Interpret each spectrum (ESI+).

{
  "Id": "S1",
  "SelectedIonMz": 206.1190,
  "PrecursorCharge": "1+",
  "peakList": [[69.034, 64.4, "C4H5O+"], [120.081, 11.5, "C8H10N+ (loss of C4H6O2)"], [160.112, 2.4], [188.107, 31.2, "C12H14NO+ (loss of H2O)"], [206.118, 100.0, "C12H16NO2+ (precursor)"]]
}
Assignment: Ion formula C12H16NO2+; adduct and structure open. Retention time: 30.1 min.

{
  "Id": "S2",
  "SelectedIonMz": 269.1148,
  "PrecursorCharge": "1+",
  "peakList": [[138.019, 13.4, "C6H4NO3+"], [164.034, 5.5, "C8H6NO3+"], [206.081, 70.9, "C11H12NO3+ (loss of CH5NO2)"], [224.092, 100.0, "C11H14NO4+ (loss of CH3NO)"], [251.103, 5.3, "C12H15N2O4+ (loss of H2O)"], [252.087, 89.7, "C12H14NO5+ (loss of NH3)"]]
}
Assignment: C12H17N2O5+; most likely C12H16N2O5 as [M+H]+. No structure assigned. Retention time: 30.2 min.

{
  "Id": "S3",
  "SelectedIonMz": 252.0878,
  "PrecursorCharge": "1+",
  "peakList": [[134.097, 3.9], [138.019, 100.0, "C6H4NO3+"], [146.024, 3.6], [146.060, 4.9, "C9H8NO+"], [156.029, 22.0, "C6H6NO4+ (loss of C6H8O)"], [164.034, 39.8, "C8H6NO3+ (loss of C4H8O2)"], [178.086, 3.7], [188.071, 4.8, "C11H10NO2+ (loss of CH2O2 + H2O)"], [206.081, 83.2, "C11H12NO3+ (loss of CH2O2)"], [224.092, 95.6, "C11H14NO4+ (loss of CO)"], [252.087, 5.9, "C12H14NO5+ (precursor)"]]
}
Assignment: Ion formula C12H14NO5+; adduct and structure open. Possibly an in-source product of S2. Retention time: 30.2 min.

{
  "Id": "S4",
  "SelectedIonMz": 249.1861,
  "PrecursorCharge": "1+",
  "peakList": [[67.055, 4.2, "C5H7+"], [91.055, 7.4, "C7H7+"], [105.070, 7.0, "C8H9+"], [109.102, 4.5, "C8H13+"], [119.086, 15.7, "C9H11+"], [123.117, 8.9, "C9H15+"], [133.101, 31.1, "C10H13+"], [147.117, 10.0, "C11H15+"], [149.133, 13.7, "C11H17+"], [157.101, 5.0], [161.096, 6.6, "C11H13O+ (loss of C5H12O)"], [175.112, 4.8, "C12H15O+ (loss of C4H10O)"], [179.107, 7.9, "C11H15O2+ (loss of C5H10)"], [187.149, 8.1, "C14H19+ (loss of C2H6O2)"], [189.164, 100.0, "C14H21+ (loss of C2H4O2)"], [193.122, 4.3, "C12H17O2+ (loss of C4H8)"], [203.179, 15.3, "C15H23+ (loss of CH2O2)"], [207.174, 9.2, "C14H23O+ (loss of C2H2O)"], [213.164, 14.4, "C16H21+ (loss of 2 H2O)"], [231.175, 53.1, "C16H23O+ (loss of H2O)"], [249.185, 74.4, "C16H25O2+ (precursor)"]]
}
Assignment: C16H25O2+; most likely C16H24O2 as [M+H]+. No structure assigned. Retention time: 30.2 min.

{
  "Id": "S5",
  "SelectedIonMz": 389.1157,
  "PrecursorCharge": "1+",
  "peakList": [[66.934, 2.2], [83.050, 5.1, "C5H7O+"], [96.957, 2.4], [152.032, 9.4, "C5H7NNaO3+"], [184.004, 31.4], [190.030, 3.1], [228.100, 15.3, "C12H15NNaO2+"], [258.055, 3.4], [260.072, 4.6, "C12H15NNaO2S+"], [271.078, 2.6], [301.099, 16.1, "C14H18N2NaO2S+ (loss of C3H4O3)"], [347.105, 3.5, "C15H20N2NaO4S+ (loss of C2H2O)"], [389.115, 100.0, "C17H22N2NaO5S+ (precursor)"]]
}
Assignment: C17H22N2NaO5S+; most likely C17H22N2O5S as [M+Na]+. No structure assigned. Retention time: 30.3 min.

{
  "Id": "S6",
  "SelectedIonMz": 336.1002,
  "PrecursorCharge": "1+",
  "peakList": [[119.061, 14.4, "C7H7N2+"], [145.040, 14.3, "C8H5N2O+"], [163.050, 10.5, "C8H7N2O2+"], [173.035, 3.0], [174.055, 10.7, "C10H8NO2+"], [175.050, 8.5, "C9H7N2O2+"], [191.045, 23.6, "C9H7N2O3+"], [219.040, 100.0, "C10H7N2O4+"], [262.098, 3.2], [290.094, 3.6]]
}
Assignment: C18H14N3O4+; most likely C18H13N3O4 as [M+H]+. No structure assigned. Retention time: 30.5 min.

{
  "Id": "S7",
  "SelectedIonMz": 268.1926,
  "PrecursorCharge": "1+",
  "peakList": [[67.055, 5.9, "C5H7+"], [81.071, 9.1, "C6H9+"], [83.086, 7.8, "C6H11+"], [95.087, 7.2, "C7H11+"], [138.091, 12.4, "C8H12NO+"], [173.133, 9.4, "C13H17+ (loss of C2H9NO3)"], [187.149, 50.3, "C14H19+ (loss of CH7NO3)"], [205.159, 60.7, "C14H21O+ (loss of CH5NO2)"], [208.133, 14.4, "C12H18NO2+ (loss of C3H8O)"], [221.903, 8.4], [222.112, 10.7], [233.156, 12.4], [250.180, 100.0, "C15H24NO2+ (loss of H2O)"], [251.164, 13.4, "C15H23O3+ (loss of NH3)"], [268.190, 85.8, "C15H26NO3+ (precursor)"]]
}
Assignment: Ion formula C15H26NO3+; adduct and structure open. Retention time: 30.6 min.

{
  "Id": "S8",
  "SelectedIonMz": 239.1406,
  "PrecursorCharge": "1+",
  "peakList": [[94.066, 9.0, "C6H8N+"], [123.081, 3.1], [140.071, 3.2], [150.128, 33.1, "C10H16N+ (loss of C2H3NO3)"], [193.134, 7.7, "C11H17N2O+ (loss of CH2O2)"], [196.133, 100.0, "C11H18NO2+ (loss of HNCO)"], [239.141, 13.1, "C12H19N2O3+ (precursor)"]]
}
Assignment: Level 4: C12H18N2O3 | [M+H]+. Retention time: 30.7 min.

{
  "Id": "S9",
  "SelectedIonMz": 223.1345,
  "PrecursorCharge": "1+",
  "peakList": [[55.055, 5.5, "C4H7+"], [81.071, 5.7, "C6H9+"], [83.050, 44.5, "C5H7O+"], [95.086, 12.4, "C7H11+"], [99.045, 16.2, "C5H7O2+"], [107.086, 11.6, "C8H11+"], [109.101, 13.1, "C8H13+"], [117.055, 5.5, "C5H9O3+"], [125.096, 100.0, "C8H13O+ (loss of C5H6O2)"], [127.039, 81.7, "C6H7O3+ (loss of C7H12)"], [141.055, 9.7, "C7H9O3+ (loss of C6H10)"], [153.055, 56.2, "C8H9O3+ (loss of C5H10)"], [205.122, 5.3, "C13H17O2+ (loss of H2O)"], [223.132, 38.5, "C13H19O3+ (precursor)"]]
}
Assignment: Ion formula C13H19O3+; adduct and structure open. Retention time: 30.8 min.

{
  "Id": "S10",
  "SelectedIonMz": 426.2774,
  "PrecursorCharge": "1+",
  "peakList": [[161.071, 7.7, "C9H9N2O+"], [175.087, 86.3, "C10H11N2O+"], [177.066, 16.5, "C9H9N2O2+"], [206.190, 3.5], [234.185, 43.2, "C15H24NO+"], [248.201, 8.6, "C16H26NO+"], [250.216, 3.3], [316.226, 4.8], [348.244, 3.1], [349.252, 11.5], [363.244, 4.9, "C24H31N2O+ (loss of CH5NO2)"], [365.258, 4.3, "C24H33N2O+ (loss of CH3NO2)"], [366.254, 7.2, "C23H32N3O+ (loss of C2H4O2)"], [376.238, 3.1], [377.222, 3.4], [380.270, 96.0, "C24H34N3O+ (loss of CH2O2)"], [381.254, 34.2, "C24H33N2O2+ (loss of CH3NO)"], [391.238, 12.8, "C25H31N2O2+ (loss of H2O + NH3)"], [394.251, 6.6, "C24H32N3O2+ (loss of CH4O)"], [408.265, 70.7, "C25H34N3O2+ (loss of H2O)"], [409.249, 100.0, "C25H33N2O3+ (loss of NH3)"], [426.278, 10.4, "C25H36N3O3+ (precursor)"]]
}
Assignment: Ion formula C25H36N3O3+; adduct and structure open. Retention time: 31.0 min.

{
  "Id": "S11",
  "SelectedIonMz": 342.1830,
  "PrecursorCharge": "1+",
  "peakList": [[86.097, 24.0, "C5H12N+"], [98.097, 12.5, "C6H12N+"], [100.113, 14.9, "C6H14N+"], [130.065, 5.7, "C9H8N+"], [145.076, 15.9, "C9H9N2+"], [145.900, 3.7], [156.081, 34.7, "C11H10N+"], [168.081, 6.3, "C12H10N+"], [169.076, 12.2, "C11H9N2+"], [179.082, 3.4], [183.022, 11.4], [183.092, 17.7, "C12H11N2+"], [185.108, 15.1, "C12H13N2+"], [188.071, 15.0, "C11H10NO2+"], [192.878, 3.4], [197.128, 3.3], [202.086, 5.0, "C12H12NO2+"], [203.082, 5.0, "C11H11N2O2+"], [215.082, 79.0, "C12H11N2O2+"], [217.098, 24.0, "C12H13N2O2+"], [229.097, 70.4, "C13H13N2O2+"], [243.180, 3.3], [253.169, 3.6], [256.134, 4.8, "C16H18NO2+ (loss of C3H6N2O)"], [268.182, 6.2, "C17H22N3+ (loss of C2H2O3)"], [297.160, 23.7, "C18H21N2O2+ (loss of CH3NO)"], [314.186, 100.0, "C18H24N3O2+ (loss of CO)"]]
}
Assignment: C19H24N3O3+; most likely C19H23N3O3 as [M+H]+. No structure assigned. Retention time: 31.0 min.

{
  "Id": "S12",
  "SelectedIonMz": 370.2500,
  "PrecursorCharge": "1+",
  "peakList": [[179.082, 13.1, "C9H11N2O2+"], [191.082, 3.8], [192.138, 8.1, "C12H18NO+"], [310.145, 4.5], [325.227, 20.5, "C21H29N2O+ (loss of CH3NO)"], [353.222, 100.0, "C22H29N2O2+ (loss of NH3)"]]
}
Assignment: Ion formula probably C22H32N3O2+. Retention time: 31.1 min.

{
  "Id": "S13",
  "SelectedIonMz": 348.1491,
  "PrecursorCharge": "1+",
  "peakList": [[57.035, 4.7, "C3H5O+"], [76.023, 5.6, "C2H6NS+"], [83.050, 10.0, "C5H7O+"], [118.033, 8.5, "C4H8NOS+"], [121.101, 8.2, "C9H13+"], [122.027, 94.9, "C3H8NO2S+"], [139.112, 28.2, "C9H15O+"], [146.027, 9.2, "C5H8NO2S+"], [164.038, 37.5, "C5H10NO3S+"], [167.107, 100.0, "C10H15O2+"], [185.117, 14.2, "C10H17O3+"]]
}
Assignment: C15H26NO6S+; most likely C15H25NO6S as [M+H]+. No structure assigned. Likely class: Carboxylic acids and derivatives. Retention time: 31.1 min.

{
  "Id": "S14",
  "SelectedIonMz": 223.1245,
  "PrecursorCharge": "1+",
  "peakList": [[149.024, 4.4], [154.065, 3.3], [168.081, 24.1, "C12H10N+ (loss of C3H5N)"], [181.076, 3.4], [182.097, 5.5, "C13H12N+ (loss of C2H3N)"], [183.104, 97.9, "C13H13N+•"], [196.112, 100.0, "C14H14N+ (loss of HCN)"], [223.123, 35.4, "C15H15N2+ (precursor)"]]
}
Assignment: Ion formula C15H15N2+; adduct and structure open. Retention time: 31.2 min.

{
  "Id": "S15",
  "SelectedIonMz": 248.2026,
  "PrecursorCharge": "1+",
  "peakList": [[54.924, 0.9], [55.008, 0.9], [55.019, 0.8], [69.071, 1.3], [81.071, 1.5, "C6H9+"], [83.086, 2.2, "C6H11+"], [86.061, 4.4, "C4H8NO+"], [86.097, 1.4, "C5H12N+"], [95.086, 1.5, "C7H11+"], [109.102, 1.3, "C8H13+"], [110.061, 11.8, "C6H8NO+"], [111.081, 16.5, "C7H11O+"], [120.048, 2.1], [122.061, 2.0, "C7H8NO+"], [124.076, 1.7, "C7H10NO+"], [129.091, 1.2], [150.091, 8.3, "C9H12NO+ (loss of C7H14)"], [164.107, 9.0, "C10H14NO+ (loss of C6H12)"], [178.123, 5.4, "C11H16NO+ (loss of C5H10)"], [186.824, 1.0], [187.924, 0.9], [192.140, 1.1, "C12H18NO+ (loss of C4H8)"], [220.206, 6.2, "C15H26N+ (loss of CO)"], [230.116, 1.2], [248.201, 100.0, "C16H26NO+ (precursor)"]]
}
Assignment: Ion formula C16H26NO+; adduct and structure open. Retention time: 31.2 min.

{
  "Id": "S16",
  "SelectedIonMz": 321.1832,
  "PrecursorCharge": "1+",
  "peakList": [[120.081, 8.7, "C8H10N+"], [128.107, 3.4], [134.097, 11.7, "C9H12N+"], [144.081, 4.5, "C10H10N+"], [162.091, 100.0, "C10H12NO+"], [174.113, 10.1, "C8H16NO3+"], [216.142, 4.1], [277.129, 3.8]]
}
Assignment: C17H25N2O4+; most likely C17H24N2O4 as [M+H]+. No structure assigned. Likely class: Carboxylic acids and derivatives. Retention time: 31.4 min.

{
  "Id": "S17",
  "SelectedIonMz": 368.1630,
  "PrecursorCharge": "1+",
  "peakList": [[130.065, 10.4, "C9H8N+"], [172.076, 9.6, "C11H10NO+"], [190.086, 9.6, "C11H12NO2+"], [233.108, 25.0, "C16H13N2+"], [248.094, 5.7], [259.087, 20.6, "C17H11N2O+"], [263.118, 6.7, "C17H15N2O+"], [264.126, 6.6], [271.086, 4.4, "C18H11N2O+ (loss of C2H11NO3)"], [276.113, 46.1, "C17H14N3O+ (loss of C3H8O3)"], [288.114, 4.2, "C18H14N3O+ (loss of C2H8O3)"], [291.113, 18.6, "C18H15N2O2+ (loss of C2H7NO2)"], [292.108, 30.0, "C17H14N3O2+ (loss of C3H8O2)"], [307.131, 20.9, "C18H17N3O2+•"], [308.139, 100.0, "C18H18N3O2+ (loss of C2H4O2)"], [320.140, 7.3, "C19H18N3O2+ (loss of CH4O2)"], [368.161, 17.0, "C20H22N3O4+ (precursor)"]]
}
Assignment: C20H22N3O4+; most likely C20H21N3O4 as [M+H]+. No structure assigned. Retention time: 31.5 min.

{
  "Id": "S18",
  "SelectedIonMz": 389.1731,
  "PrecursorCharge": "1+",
  "peakList": [[301.118, 37.8, "C16H17N2O4+ (loss of C4H8O2)"], [303.135, 5.0, "C16H19N2O4+ (loss of C4H6O2)"], [313.118, 28.4, "C17H17N2O4+ (loss of C3H8O2)"], [319.129, 37.7, "C16H19N2O5+ (loss of C4H6O)"], [331.129, 3.4], [353.150, 11.6, "C20H21N2O4+ (loss of 2 H2O)"], [371.160, 100.0, "C20H23N2O5+ (loss of H2O)"], [389.172, 12.3, "C20H25N2O6+ (precursor)"]]
}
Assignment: Ion formula probably C20H25N2O6+. Retention time: 31.6 min.

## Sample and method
Sample origin: Streptomyces coelicolor
Mass spectrometer: Diones UltiMate 3000
Preparation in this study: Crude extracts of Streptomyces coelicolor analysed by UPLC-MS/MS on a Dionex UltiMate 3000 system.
Title: Streptomyces data August 2019
MassIVE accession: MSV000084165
